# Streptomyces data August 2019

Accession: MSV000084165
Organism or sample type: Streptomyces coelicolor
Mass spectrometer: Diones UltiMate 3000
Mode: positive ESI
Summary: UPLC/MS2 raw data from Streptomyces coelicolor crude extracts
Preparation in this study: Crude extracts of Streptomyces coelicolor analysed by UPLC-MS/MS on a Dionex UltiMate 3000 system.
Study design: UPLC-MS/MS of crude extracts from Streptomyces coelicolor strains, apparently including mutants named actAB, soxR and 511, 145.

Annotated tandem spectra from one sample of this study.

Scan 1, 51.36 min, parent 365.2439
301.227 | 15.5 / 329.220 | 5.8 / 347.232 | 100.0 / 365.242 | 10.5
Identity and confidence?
C20H33N2O4+; most likely C20H32N2O4 as [M+H]+. No structure assigned. Confidence 0.95.
Ranked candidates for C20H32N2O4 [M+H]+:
- O=C(O)C1CC(C2CC(C(=O)O)C3CCCCC3N2)NC2CCCCC21: 0.07
- O=C(O)CCCCCCCCCCCCCC(=O)Nc1ncccc1O (in silico): 0.04
- none of these: 0.89
Annotated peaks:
- 365.242 precursor
- 347.232 C20H31N2O3+ loss of H2O
- 329.220 C20H29N2O2+ loss of 2 H2O
- 301.227 C19H29N2O+ loss of CH2O2 + H2O

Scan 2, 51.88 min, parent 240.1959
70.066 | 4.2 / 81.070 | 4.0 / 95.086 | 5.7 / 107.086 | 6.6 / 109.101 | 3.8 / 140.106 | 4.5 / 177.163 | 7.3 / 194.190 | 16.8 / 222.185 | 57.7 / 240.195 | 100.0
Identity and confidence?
C14H26NO2+; most likely C14H25NO2 as [M+H]+. No structure assigned. Confidence 0.73.
Annotated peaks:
- 240.195 precursor
- 222.185 C14H24NO+ loss of H2O
- 194.190 C13H24N+ loss of CH2O2
- 177.163 C13H21+ loss of CH5NO2
- 140.106 C8H14NO+
- 109.101 C8H13+
- 107.086 C8H11+
- 95.086 C7H11+
- 81.070 C6H9+
- 70.066 C4H8N+

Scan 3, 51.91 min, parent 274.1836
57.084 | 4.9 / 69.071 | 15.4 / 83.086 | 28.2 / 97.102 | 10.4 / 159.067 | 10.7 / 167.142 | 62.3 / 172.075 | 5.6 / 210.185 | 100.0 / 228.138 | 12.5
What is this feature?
C14H28NO2S+; most likely C14H27NO2S as [M+H]+. No structure assigned. Confidence 0.95.
Annotated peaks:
- 210.185 C13H24NO+ loss of CH4OS
- 167.142 C11H19O+
- 97.102 C7H13+
- 83.086 C6H11+
- 69.071 C5H9+

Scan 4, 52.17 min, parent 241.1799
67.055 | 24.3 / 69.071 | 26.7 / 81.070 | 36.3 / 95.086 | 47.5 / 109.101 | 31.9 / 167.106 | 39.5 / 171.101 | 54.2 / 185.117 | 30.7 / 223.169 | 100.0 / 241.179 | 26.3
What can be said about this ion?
Level 3: related to the [M+H-H2O]+ ion of 12-Hydroxy lauric acid, O=C(O)CCCCCCCCCCCO, with +C2H2O (+42.0106 Da). That gives C14H25O3+. Treat the relationship as a lead only.
Annotated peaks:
- 241.179 precursor
- 223.169 C14H23O2+ loss of H2O
- 185.117 C10H17O3+ loss of C4H8
- 171.101 C9H15O3+ loss of C5H10
- 167.106 C10H15O2+ loss of C4H10O
- 109.101 C8H13+
- 95.086 C7H11+
- 81.070 C6H9+
- 69.071 C5H9+
- 67.055 C5H7+

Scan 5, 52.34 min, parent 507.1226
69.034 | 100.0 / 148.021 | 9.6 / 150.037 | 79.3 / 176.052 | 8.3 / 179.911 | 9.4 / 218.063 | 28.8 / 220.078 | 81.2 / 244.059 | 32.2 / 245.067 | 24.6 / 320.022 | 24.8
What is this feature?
Unknown.
